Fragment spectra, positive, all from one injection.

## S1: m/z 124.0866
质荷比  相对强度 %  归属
42.034  63  C2H4N+
43.018  4
66.034  7  C4H4N+
77.038  5
83.061  43  C4H7N2+
96.081  3
106.064  6
107.060  23  C6H7N2+
124.087  100  C6H10N3+ precursor
ID: The ion is C6H10N3+. (p = 1.00).

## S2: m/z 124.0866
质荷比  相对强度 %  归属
42.034  77  C2H4N+
79.030  3  C4H3N2+
80.056  3
83.061  48  C4H7N2+
97.083  3
106.063  6
107.062  24
124.087  100  C6H10N3+ precursor
ID: The ion is C6H10N3+. (p = 1.00).

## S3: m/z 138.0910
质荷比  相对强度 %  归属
67.055  4  C5H7+
69.069  5  C5H9+
77.039  3  C6H5+
78.032  2
91.052  1
95.073  18
96.080  6  C6H10N+
106.065  10  C7H8N+
110.098  6
120.080  8  C8H10N+
121.089  37  C8H11N+•
121.912  1
122.057  4
136.074  6
138.091  100  C8H12NO+ precursor
ID: C8H12NO+; most likely C8H11NO as [M+H]+. No structure assigned. (p = 0.71).
Possible structures (probability): 2,4,6-Trimethylpyridine 1-oxide, Cc1cc(C)[n+]([O-])c(C)c1 as [M+H]+ (25%); 1-hydroxy-2,4,5-trimethylpyridin-1-ium, Cc1cc(C)[n+](O)cc1C as [M]+ (13%); 1-hydroxy-2,3,6-trimethylpyridin-1-ium, Cc1ccc(C)[n+](O)c1C as [M]+ (9%); 1-hydroxy-2,3,4-trimethylpyridin-1-ium, Cc1cc[n+](O)c(C)c1C as [M]+ (7%); 2,3,5-trimethyl-1-oxidopyridin-1-ium, Cc1cc(C)c(C)[n+]([O-])c1 as [M+H]+ (4%); something else (42%)

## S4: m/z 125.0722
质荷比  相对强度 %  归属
42.034  100  C2H4N+
43.018  4  C2H3O+
44.014  9  CH2NO+
66.034  17  C4H4N+
83.059  16  C4H7N2+
84.046  43
108.062  10
ID: The ion is C6H9N2O+. (p = 0.91).

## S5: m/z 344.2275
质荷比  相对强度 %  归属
45.034  100  C2H5O+
45.045  69
87.042  3
89.060  91  C4H9O2+ from *CCOCCO
98.917  6
123.939  7
125.060  6  C7H9O2+
133.085  56  C6H13O3+ from *CCOCCOCCO
163.090  3
177.111  15  C8H17O4+ from *CCOCCOCCOCCO
238.174  5
241.237  6
255.200  9
282.254  5
327.201  6  C14H31O8+
ID: C14H30O8, seen as [M+NH4]+; assigned to heptaethylene glycol, OCCOCCOCCOCCOCCOCCOCCO. (p = 0.96).
Possible structures for C14H30O8 [M+NH4]+ (probability): heptaethylene glycol, OCCOCCOCCOCCOCCOCCOCCO (96%); something else (4%)

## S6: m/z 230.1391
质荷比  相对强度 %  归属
55.056  2
59.060  5  C2H7N2+
82.065  16  C5H8N+
110.060  2
123.962  1
124.087  38  C6H10N3+
131.054  3
132.074  5
148.086  10  C8H10N3+
149.082  12  C7H9N4+
189.111  6
213.115  9
230.139  100  C12H16N5+ precursor
ID: The ion is C12H16N5+. Likely class: Diazines. (p = 0.94).

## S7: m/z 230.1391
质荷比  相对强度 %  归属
42.035  2  C2H4N+
57.070  6  C4H9+
58.063  6
66.034  6  C4H4N+
71.085  1  C5H11+
82.064  11  C5H8N+
83.086  3  C6H11+
107.058  10
124.086  15  C6H10N3+
148.087  8  C8H10N3+
149.078  4
172.085  2
189.114  5  C10H13N4+
212.188  1
230.139  100  C12H16N5+ precursor
ID: The ion is C12H16N5+. Likely class: Diazines. (p = 0.94).

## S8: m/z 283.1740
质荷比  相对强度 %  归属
45.034  100  C2H5O+
81.069  7  C6H9+
89.060  52  C4H9O2+ from *CCOCCO
90.064  6
105.068  5
133.085  14  C6H13O3+ from *CCOCCOCCO
139.107  3
143.064  4
177.086  6
237.187  7
ID: C12H26O7, seen as [M+H]+; assigned to Hexaethylene glycol, OCCOCCOCCOCCOCCOCCO. Likely class: Organooxygen compounds. (p = 0.94).
Possible structures for C12H26O7 [M+H]+ (probability): Hexaethylene glycol, OCCOCCOCCOCCOCCOCCO (94%); something else (6%)

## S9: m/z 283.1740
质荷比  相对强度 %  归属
43.018  5  C2H3O+
45.034  99  C2H5O+
73.040  7
89.060  100  C4H9O2+ from *CCOCCO
99.043  7  C5H7O2+
111.044  4
133.085  5  C6H13O3+ from *CCOCCOCCO
177.089  12
177.108  5
201.123  3
209.073  5
ID: C12H26O7, seen as [M+H]+; assigned to Hexaethylene glycol, OCCOCCOCCOCCOCCOCCO. Likely class: Organooxygen compounds. (p = 0.95).
Possible structures for C12H26O7 [M+H]+ (probability): Hexaethylene glycol, OCCOCCOCCOCCOCCOCCO (95%); something else (5%)

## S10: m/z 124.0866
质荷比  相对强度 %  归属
42.034  87  C2H4N+
53.040  6  C4H5+
66.032  4
83.060  62  C4H7N2+
92.035  4
106.064  3
107.058  5
124.087  100  C6H10N3+ precursor
ID: The ion is C6H10N3+. (p = 1.00).

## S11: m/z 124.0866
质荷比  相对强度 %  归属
42.034  67  C2H4N+
43.018  10
66.035  4
77.038  3
79.055  3
83.061  64  C4H7N2+
96.045  3
107.059  5
124.086  100  C6H10N3+ precursor
ID: The ion is C6H10N3+. (p = 1.00).

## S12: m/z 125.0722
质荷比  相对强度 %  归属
42.034  100  C2H4N+
44.013  6  CH2NO+
55.052  8
58.064  14  C3H8N+
67.018  7  C4H3O+
79.055  18
83.060  18  C4H7N2+
84.044  87  C4H6NO+
84.080  14
97.065  12
97.101  13
108.061  11
125.071  16  C6H9N2O+ precursor
ID: The ion is C6H9N2O+. (p = 0.91).

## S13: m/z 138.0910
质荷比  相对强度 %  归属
41.039  12  C3H5+
43.020  5
43.029  7
56.048  2
77.038  10  C6H5+
79.054  9  C6H7+
80.050  7  C5H6N+
93.070  10  C7H9+
95.073  18
96.079  8
106.064  2
110.097  3  C7H12N+
120.084  5
121.089  58  C8H11N+•
123.067  3
123.079  5
138.091  100  C8H12NO+ precursor
ID: C8H12NO+; most likely C8H11NO as [M+H]+. No structure assigned. (p = 0.73).
Possible structures (probability): 2,4,6-Trimethylpyridine 1-oxide, Cc1cc(C)[n+]([O-])c(C)c1 as [M+H]+ (25%); 1-hydroxy-2,4,5-trimethylpyridin-1-ium, Cc1cc(C)[n+](O)cc1C as [M]+ (13%); 1-hydroxy-2,3,6-trimethylpyridin-1-ium, Cc1ccc(C)[n+](O)c1C as [M]+ (9%); 1-hydroxy-2,3,4-trimethylpyridin-1-ium, Cc1cc[n+](O)c(C)c1C as [M]+ (7%); 2,3,5-trimethyl-1-oxidopyridin-1-ium, Cc1cc(C)c(C)[n+]([O-])c1 as [M+H]+ (4%); something else (42%)

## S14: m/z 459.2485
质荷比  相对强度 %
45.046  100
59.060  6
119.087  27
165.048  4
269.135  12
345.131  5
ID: Unknown.

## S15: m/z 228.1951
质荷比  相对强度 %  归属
43.054  48  C3H7+
67.052  17
81.069  28  C6H9+
82.067  49
83.085  11  C6H11+
84.088  40
85.065  24  C5H9O+
93.068  34
95.085  100  C7H11+
95.125  4
97.065  9  C6H9O+
119.082  15
120.090  8
121.101  46  C9H13+
123.077  5
127.072  21
211.164  10
211.191  20
ID: The ion is C13H26NO2+. (p = 0.96).

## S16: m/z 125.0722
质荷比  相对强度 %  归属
42.034  100  C2H4N+
43.036  4
66.035  12  C4H4N+
77.038  11
83.062  9
84.044  61  C4H6NO+
84.060  27
84.082  10
107.057  12
125.072  17  C6H9N2O+ precursor
ID: The ion is C6H9N2O+. (p = 0.91).

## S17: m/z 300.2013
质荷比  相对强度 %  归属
45.035  88  C2H5O+
89.060  100  C4H9O2+ from *CCOCCO
121.102  6
133.085  38  C6H13O3+ from *CCOCCOCCO
138.093  6
177.110  5
210.185  4
256.164  5
ID: C12H26O7, seen as [M+NH4]+; assigned to Hexaethylene glycol, OCCOCCOCCOCCOCCOCCO. (p = 0.91).
Possible structures for C12H26O7 [M+NH4]+ (probability): Hexaethylene glycol, OCCOCCOCCOCCOCCOCCO (91%); something else (9%)

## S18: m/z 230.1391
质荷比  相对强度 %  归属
42.033  2  C2H4N+
57.068  1
82.065  15  C5H8N+
101.006  2
107.059  5  C6H7N2+
124.087  29  C6H10N3+
148.086  11  C8H10N3+
149.083  5
172.087  3  C10H10N3+
189.112  11
212.235  1
230.139  100  C12H16N5+ precursor
ID: The ion is C12H16N5+. Likely class: Diazines. (p = 0.94).

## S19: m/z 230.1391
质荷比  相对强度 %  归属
42.034  16  C2H4N+
43.054  3  C3H7+
44.050  3  C2H6N+
66.034  6  C4H4N+
71.086  2  C5H11+
82.066  13  C5H8N+
82.093  1
107.060  12  C6H7N2+
124.086  28  C6H10N3+
148.084  10
149.082  11  C7H9N4+
172.086  3  C10H10N3+
184.159  2
187.030  3
189.112  5  C10H13N4+
230.138  100  C12H16N5+ precursor
ID: The ion is C12H16N5+. Likely class: Diazines. (p = 0.94).

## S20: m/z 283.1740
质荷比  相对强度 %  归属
45.034  100  C2H5O+
46.037  8
87.045  7  C4H7O2+
89.060  62  C4H9O2+ from *CCOCCO
121.099  4
133.087  10
ID: C12H26O7, seen as [M+H]+; assigned to Hexaethylene glycol, OCCOCCOCCOCCOCCOCCO. Likely class: Organooxygen compounds. (p = 0.96).
Possible structures for C12H26O7 [M+H]+ (probability): Hexaethylene glycol, OCCOCCOCCOCCOCCOCCO (96%); something else (4%)

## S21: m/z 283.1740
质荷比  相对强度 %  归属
45.034  100  C2H5O+
59.049  3
61.028  9  C2H5O2+
71.086  6  C5H11+
83.060  7
89.060  71  C4H9O2+ from *CCOCCO
98.106  4
107.087  4
133.088  8
149.130  7
151.096  6  C6H15O4+ from *OCCOCCOCCO
177.088  36
ID: C12H26O7, seen as [M+H]+; assigned to Hexaethylene glycol, OCCOCCOCCOCCOCCOCCO. Likely class: Organooxygen compounds. (p = 0.94).
Possible structures for C12H26O7 [M+H]+ (probability): Hexaethylene glycol, OCCOCCOCCOCCOCCOCCO (94%); something else (6%)

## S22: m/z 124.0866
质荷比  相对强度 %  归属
42.034  100  C2H4N+
80.050  4  C5H6N+
83.061  87  C4H7N2+
94.071  3
107.060  16  C6H7N2+
124.087  97  C6H10N3+ precursor
ID: The ion is C6H10N3+. May be an in-source fragment. (p = 1.00).

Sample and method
Organism: Homo sapiens
MS platform: 6545 Q-TOF LC/MS
Study: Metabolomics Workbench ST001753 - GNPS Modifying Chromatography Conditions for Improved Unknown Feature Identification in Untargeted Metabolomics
